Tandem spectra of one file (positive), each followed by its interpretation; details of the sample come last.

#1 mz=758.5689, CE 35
86.0963/11 "C5H12N+"
124.9996/7 "C2H6O4P+"
184.0732/100 "C5H15NO4P+"
758.5681/4 "C42H81NO8P+ precursor"
Fragments are those of a phosphatidylcholine. Mass fits PC 34:2, C42H80NO8P, as [M+H]+. Only the total of carbons and double bonds is known. It comes off at 8.6 min.

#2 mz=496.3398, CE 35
60.0806/11 "C3H10N+"
80.0958/6
86.0961/22 "C5H12N+"
87.0995/9
104.1066/100 "C5H14NO+"
105.1099/25
124.9994/15 "C2H6O4P+"
184.0728/80 "C5H15NO4P+"
185.0763/31
186.0771/26
[M+H]+ of LPC 16:0, C24H50NO7P (rule-based lipid annotation). It comes off at 8.6 min.

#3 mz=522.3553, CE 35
60.0807/5 "C3H10N+"
86.0963/20 "C5H12N+"
104.1068/77 "C5H14NO+"
124.9997/9 "C2H6O4P+"
184.0732/100 "C5H15NO4P+"
504.3438/2
522.3542/15 "C26H53NO7P+ precursor"
Lipid: LPC 18:1 (C26H52NO7P, [M+H]+). It comes off at 8.6 min.

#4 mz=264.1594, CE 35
70.0648/7 "C4H8N+ (loss of C11H14O3)"
88.0754/53 "C4H10NO+ (loss of C11H12O2)"
109.0644/8 "C7H9O+ (loss of C8H13NO2)"
121.0644/27 "C8H9O+ (loss of C7H13NO2)"
128.1066/28 "C7H14NO+ (loss of C8H8O2)"
149.0957/100 "C10H13O+ (loss of C5H9NO2)"
177.0908/3
264.1590/14 "C15H22NO3+ precursor"
The ion is C15H22NO3+. Likely class: Organooxygen compounds. It comes off at 8.6 min.

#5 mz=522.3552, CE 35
60.0806/6 "C3H10N+"
86.0962/21 "C5H12N+"
87.0995/5
104.1067/77 "C5H14NO+"
105.1101/19
124.9995/10 "C2H6O4P+"
184.0732/100 "C5H15NO4P+"
185.0767/22
505.3490/3
Level 3: LPC 18:1 | C26H52NO7P | [M+H]+. It comes off at 8.6 min.

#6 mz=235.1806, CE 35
58.0649/4
86.0961/100 "C5H12N+ (loss of C9H11NO)"
Ion C14H23N2O+, likely [M+H]+ of C14H22N2O; structure open. It comes off at 8.6 min.

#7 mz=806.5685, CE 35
86.0961/13 "C5H12N+"
124.9995/8 "C2H6O4P+"
184.0732/100 "C5H15NO4P+"
806.5704/5 "C46H81NO8P+ precursor"
Lipid PC 38:6 (C46H80NO8P, [M+H]+); chains and positions are not fixed. It comes off at 8.6 min.

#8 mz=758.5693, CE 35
86.0963/12 "C5H12N+"
124.9996/7 "C2H6O4P+"
184.0732/100 "C5H15NO4P+"
758.5681/4 "C42H81NO8P+ precursor"
Lipid PC 34:2 (C42H80NO8P, [M+H]+); chains and positions are not fixed. It comes off at 8.6 min.

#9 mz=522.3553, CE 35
60.0805/6 "C3H10N+"
86.0962/18 "C5H12N+"
87.0996/3
104.1067/84 "C5H14NO+"
105.1100/9
124.9995/9 "C2H6O4P+"
184.0732/100 "C5H15NO4P+"
185.0767/12
186.0777/8
506.3534/3
[M+H]+ of LPC 18:1, C26H52NO7P (rule-based lipid annotation). Double-bond position and branching are not determined. It comes off at 8.6 min.

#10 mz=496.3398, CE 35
60.0807/5 "C3H10N+"
86.0963/20 "C5H12N+"
104.1069/78 "C5H14NO+"
124.9997/9 "C2H6O4P+"
184.0732/100 "C5H15NO4P+"
313.2736/2
478.3284/2
496.3391/13 "C24H51NO7P+ precursor"
[M+H]+ of LPC 16:0, C24H50NO7P (rule-based lipid annotation). It comes off at 8.6 min.

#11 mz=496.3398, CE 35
60.0806/6 "C3H10N+"
86.0962/21 "C5H12N+"
87.0995/6
104.1067/82 "C5H14NO+"
105.1101/20
124.9996/12 "C2H6O4P+"
184.0733/100 "C5H15NO4P+"
185.0767/26
479.3326/3
LPC 16:0, C24H50NO7P, [M+H]+; lysophosphatidylcholine by its class-specific fragments. Branching and the place of the chain on the backbone are not determined. It comes off at 8.6 min.

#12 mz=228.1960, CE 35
55.0540/61 "C4H7+ (loss of C9H19NO2)"
67.0540/67 "C5H7+ (loss of C8H19NO2)"
69.0696/25 "C5H9+ (loss of C8H17NO2)"
81.0696/55 "C6H9+ (loss of C7H17NO2)"
82.0729/22
83.0852/24 "C6H11+ (loss of C7H15NO2)"
95.0852/100 "C7H11+ (loss of C6H15NO2)"
96.0885/45
109.1008/30 "C8H13+ (loss of C5H13NO2)"
110.1041/21
The ion is C13H26NO2+. It comes off at 8.7 min.

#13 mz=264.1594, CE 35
70.0648/6 "C4H8N+ (loss of C11H14O3)"
88.0754/50 "C4H10NO+ (loss of C11H12O2)"
109.0644/7 "C7H9O+ (loss of C8H13NO2)"
121.0644/25 "C8H9O+ (loss of C7H13NO2)"
128.1066/28 "C7H14NO+ (loss of C8H8O2)"
149.0957/100 "C10H13O+ (loss of C5H9NO2)"
177.0908/3
264.1590/15 "C15H22NO3+ precursor"
The ion is C15H22NO3+. Likely class: Organooxygen compounds. It comes off at 8.7 min.

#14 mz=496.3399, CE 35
60.0806/9 "C3H10N+"
86.0961/25 "C5H12N+"
87.0996/9
104.1066/93 "C5H14NO+"
105.1100/35
124.9996/11 "C2H6O4P+"
184.0730/100 "C5H15NO4P+"
185.0764/41
186.0775/33
297.1950/6
lysophosphatidylcholine; LPC 16:0; C24H50NO7P; [M+H]+. It comes off at 8.7 min.

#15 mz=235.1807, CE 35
58.0649/4
86.0961/100 "C5H12N+ (loss of C9H11NO)"
235.1800/2 "C14H23N2O+ precursor"
Ion C14H23N2O+, likely [M+H]+ of C14H22N2O; structure open. It comes off at 8.7 min.

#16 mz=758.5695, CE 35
86.0963/11 "C5H12N+"
124.9996/7 "C2H6O4P+"
184.0732/100 "C5H15NO4P+"
758.5678/4 "C42H81NO8P+ precursor"
phosphatidylcholine; PC 34:2; C42H80NO8P; [M+H]+. Only the total of carbons and double bonds is known. It comes off at 8.7 min.

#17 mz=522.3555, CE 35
60.0807/5 "C3H10N+"
86.0963/19 "C5H12N+"
104.1068/76 "C5H14NO+"
124.9996/9 "C2H6O4P+"
184.0732/100 "C5H15NO4P+"
504.3436/2
522.3541/17 "C26H53NO7P+ precursor"
Fragments are those of a lysophosphatidylcholine. Mass fits LPC 18:1, C26H52NO7P, as [M+H]+. It comes off at 8.7 min.

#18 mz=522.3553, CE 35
60.0807/5 "C3H10N+"
86.0963/19 "C5H12N+"
87.0996/4
104.1069/75 "C5H14NO+"
105.1102/17
124.9997/9 "C2H6O4P+"
184.0732/100 "C5H15NO4P+"
185.0767/22
Fragments are those of a lysophosphatidylcholine. Mass fits LPC 18:1, C26H52NO7P, as [M+H]+. It comes off at 8.7 min.

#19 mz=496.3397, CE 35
60.0807/4 "C3H10N+"
86.0963/19 "C5H12N+"
104.1069/77 "C5H14NO+"
124.9997/8 "C2H6O4P+"
184.0732/100 "C5H15NO4P+"
313.2735/2
478.3280/2
496.3388/13 "C24H51NO7P+ precursor"
LPC 16:0, C24H50NO7P, [M+H]+; lysophosphatidylcholine by its class-specific fragments. The spectrum gives chain length, not branching or attachment site. It comes off at 8.7 min.

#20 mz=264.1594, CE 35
70.0648/6 "C4H8N+ (loss of C11H14O3)"
88.0754/49 "C4H10NO+ (loss of C11H12O2)"
109.0644/7 "C7H9O+ (loss of C8H13NO2)"
121.0645/27 "C8H9O+ (loss of C7H13NO2)"
128.1066/27 "C7H14NO+ (loss of C8H8O2)"
149.0958/100 "C10H13O+ (loss of C5H9NO2)"
177.0907/3
225.0427/6
264.1591/14 "C15H22NO3+ precursor"
The ion is C15H22NO3+. Likely class: Organooxygen compounds. It comes off at 8.7 min.

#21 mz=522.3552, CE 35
60.0805/6 "C3H10N+"
86.0962/20 "C5H12N+"
87.0996/3
104.1067/75 "C5H14NO+"
105.1101/10
124.9996/9 "C2H6O4P+"
184.0732/100 "C5H15NO4P+"
185.0766/9
186.0778/8
Fragments are those of a lysophosphatidylcholine. Mass fits LPC 18:1, C26H52NO7P, as [M+H]+. It comes off at 8.7 min.

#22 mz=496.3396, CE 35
60.0805/5 "C3H10N+"
86.0962/20 "C5H12N+"
87.0995/5
104.1067/80 "C5H14NO+"
105.1101/21
124.9995/10 "C2H6O4P+"
184.0732/100 "C5H15NO4P+"
185.0767/22
479.3318/3
Fragments are those of a lysophosphatidylcholine. Mass fits LPC 16:0, C24H50NO7P, as [M+H]+. It comes off at 8.7 min.

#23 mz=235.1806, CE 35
58.0649/4
86.0961/100 "C5H12N+ (loss of C9H11NO)"
Ion C14H23N2O+, likely [M+H]+ of C14H22N2O; structure open. It comes off at 8.7 min.

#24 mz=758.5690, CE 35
86.0963/12 "C5H12N+"
124.9996/8 "C2H6O4P+"
184.0732/100 "C5H15NO4P+"
758.5681/4 "C42H81NO8P+ precursor"
phosphatidylcholine; PC 34:2; C42H80NO8P; [M+H]+. It comes off at 8.7 min.

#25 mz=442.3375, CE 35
57.0696/20 "C4H9+"
59.0489/100 "C3H7O+"
87.0801/7 "C5H11O+"
89.0594/43 "C4H9O2+"
101.0958/8 "C6H13O+"
103.0750/28 "C5H11O2+"
115.1114/7 "C7H15O+"
133.0857/17 "C6H13O3+"
147.1013/7 "C7H15O3+"
159.1376/40 "C9H19O2+"
Ion C21H48NO8+, likely [M+NH4]+ of C21H44O8; structure open. Likely class: Organooxygen compounds. It comes off at 8.8 min.
Structure candidates for C21H44O8 [M+NH4]+, most likely first: CCCCOCCOCCOCCOCCOCCOCCOCCOCCC (in silico), p=0.07; CCCCOCCOCCOCCOCCOCCOCCOCCOC(C)C, p=0.05; not listed, p=0.88

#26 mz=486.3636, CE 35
59.0489/100 "C3H7O+"
87.0801/11 "C5H11O+"
89.0594/66 "C4H9O2+"
101.0594/8 "C5H9O2+"
101.0958/10 "C6H13O+"
103.0750/32 "C5H11O2+"
133.0855/32 "C6H13O3+"
147.1012/10 "C7H15O3+"
159.1375/46 "C9H19O2+"
203.1634/8 "C11H23O3+"
Ion C23H52NO9+, likely [M+NH4]+ of C23H48O9; structure open. Likely class: Organooxygen compounds. It comes off at 8.8 min.

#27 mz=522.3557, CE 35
60.0807/4 "C3H10N+"
86.0963/19 "C5H12N+"
104.1068/74 "C5H14NO+"
124.9996/9 "C2H6O4P+"
184.0732/100 "C5H15NO4P+"
504.3447/2
522.3545/14 "C26H53NO7P+ precursor"
LPC 18:1, C26H52NO7P, [M+H]+; lysophosphatidylcholine by its class-specific fragments. The chain is known only by its carbons and double bonds. It comes off at 8.8 min.

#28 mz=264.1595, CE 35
70.0648/7 "C4H8N+ (loss of C11H14O3)"
88.0753/56 "C4H10NO+ (loss of C11H12O2)"
109.0644/8 "C7H9O+ (loss of C8H13NO2)"
121.0644/29 "C8H9O+ (loss of C7H13NO2)"
128.1066/30 "C7H14NO+ (loss of C8H8O2)"
149.0957/100 "C10H13O+ (loss of C5H9NO2)"
177.0905/4
264.1590/15 "C15H22NO3+ precursor"
Ion C15H22NO3+, likely [M+H]+ of C15H21NO3; structure open. Likely class: Organooxygen compounds. It comes off at 8.8 min.
Structure candidates for C15H21NO3 [M+H]+, most likely first: 1-(4-methoxyphenyl)-2-methyl-2-morpholin-4-ylpropan-1-one, COc1ccc(C(=O)C(C)(C)N2CCOCC2)cc1, p=0.49; 1-(3-methoxyphenyl)-2-methyl-2-morpholin-4-ylpropan-1-one, COc1cccc(C(=O)C(C)(C)N2CCOCC2)c1, p=0.26; not listed, p=0.25

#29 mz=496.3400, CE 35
60.0807/5 "C3H10N+"
86.0963/20 "C5H12N+"
104.1068/79 "C5H14NO+"
124.9997/9 "C2H6O4P+"
184.0732/100 "C5H15NO4P+"
313.2735/2
478.3280/2
496.3389/14 "C24H51NO7P+ precursor"
LPC 16:0, C24H50NO7P, [M+H]+; lysophosphatidylcholine by its class-specific fragments. It comes off at 8.8 min.

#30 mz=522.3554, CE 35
60.0807/6 "C3H10N+"
86.0962/21 "C5H12N+"
87.0996/5
104.1068/78 "C5H14NO+"
105.1101/17
124.9996/9 "C2H6O4P+"
184.0732/100 "C5H15NO4P+"
185.0766/22
505.3466/2
LPC 18:1, C26H52NO7P, [M+H]+; lysophosphatidylcholine by its class-specific fragments. It comes off at 8.8 min.

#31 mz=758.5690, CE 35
86.0962/12 "C5H12N+"
124.9996/8 "C2H6O4P+"
184.0731/100 "C5H15NO4P+"
758.5677/5 "C42H81NO8P+ precursor"
Fragments are those of a phosphatidylcholine. Mass fits PC 34:2, C42H80NO8P, as [M+H]+. It comes off at 8.8 min.

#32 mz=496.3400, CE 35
60.0805/7 "C3H10N+"
86.0962/20 "C5H12N+"
87.0994/5
104.1067/83 "C5H14NO+"
105.1100/21
124.9995/12 "C2H6O4P+"
184.0732/100 "C5H15NO4P+"
185.0766/24
479.3319/3
Lipid: LPC 16:0 (C24H50NO7P, [M+H]+). Branching and the place of the chain on the backbone are not determined. It comes off at 8.8 min.

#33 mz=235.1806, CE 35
58.0649/3
86.0961/100 "C5H12N+ (loss of C9H11NO)"
235.1800/2 "C14H23N2O+ precursor"
Ion C14H23N2O+, likely [M+H]+ of C14H22N2O; structure open. It comes off at 8.8 min.

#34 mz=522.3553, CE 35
60.0806/6 "C3H10N+"
86.0961/19 "C5H12N+"
87.0995/3
104.1067/78 "C5H14NO+"
105.1100/8
124.9995/8 "C2H6O4P+"
184.0731/100 "C5H15NO4P+"
185.0766/11
186.0776/6
506.3572/2
lysophosphatidylcholine; LPC 18:1; C26H52NO7P; [M+H]+. It comes off at 8.8 min.

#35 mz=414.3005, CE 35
76.0390/100 "C2H6NO2+"
95.0852/57 "C7H11+"
107.0852/59 "C8H11+"
121.1008/56 "C9H13+"
147.1164/55 "C11H15+"
158.0807/67 "C7H12NO3+"
161.1320/58 "C12H17+"
201.1632/82 "C15H21+"
215.1789/64 "C16H23+ (loss of C10H17NO3)"
414.2997/80 "C26H40NO3+ precursor"
The ion is C26H40NO3+. Likely class: Steroids and steroid derivatives. Possibly formed in the source. It comes off at 8.8 min.

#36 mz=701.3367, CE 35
86.0961/14 "C5H12N+"
124.9995/7
127.0351/12
148.0754/8
184.0732/100
278.1095/7
344.1458/11
370.1616/7
683.3275/7
701.3378/30 "C31H48ClF2N8O6+ precursor"
Best formula C31H47ClF2N8O6 as [M+H]+; not identified further. It comes off at 8.8 min.

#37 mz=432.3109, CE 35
76.0392/91 "C2H6NO2+"
95.0854/46 "C7H11+"
107.0854/49 "C8H11+"
147.1167/43 "C11H15+"
149.1324/46 "C11H17+"
158.0810/67 "C7H12NO3+ (*C(C)CCC(=O)NCC(=O)O)"
161.1324/53 "C12H17+"
175.1480/49 "C13H19+"
201.1636/64 "C15H21+"
414.2999/100 "C26H40NO3+ (loss of H2O)"
Neutral formula C26H43NO5 ([M+H-H2O]+); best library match Glycoursodeoxycholic acid, SMILES CC(CCC(=O)NCC(=O)O)C1CCC2C3C(O)CC4CC(O)CCC4(C)C3CCC12C. Class: Steroids and steroid derivatives. It comes off at 8.8 min.

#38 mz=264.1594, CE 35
70.0648/6 "C4H8N+ (loss of C11H14O3)"
88.0753/50 "C4H10NO+ (loss of C11H12O2)"
109.0644/7 "C7H9O+ (loss of C8H13NO2)"
121.0644/26 "C8H9O+ (loss of C7H13NO2)"
128.1066/28 "C7H14NO+ (loss of C8H8O2)"
149.0957/100 "C10H13O+ (loss of C5H9NO2)"
177.0906/4
264.1590/14 "C15H22NO3+ precursor"
The ion is C15H22NO3+. Likely class: Organooxygen compounds. It comes off at 8.8 min.

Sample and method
Organism: Homo sapiens
Acquired on: Thermo Orbitrap Fusion Lumos Tribrid
Material: bone marrow serum
Method: reversed-phase positive
Treatment: CD19 CAR T cell therapy
Time: day 28 after CAR T infusion
Clinical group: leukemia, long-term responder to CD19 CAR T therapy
Sample metadata: sample source: Bone marrow serum
Dataset: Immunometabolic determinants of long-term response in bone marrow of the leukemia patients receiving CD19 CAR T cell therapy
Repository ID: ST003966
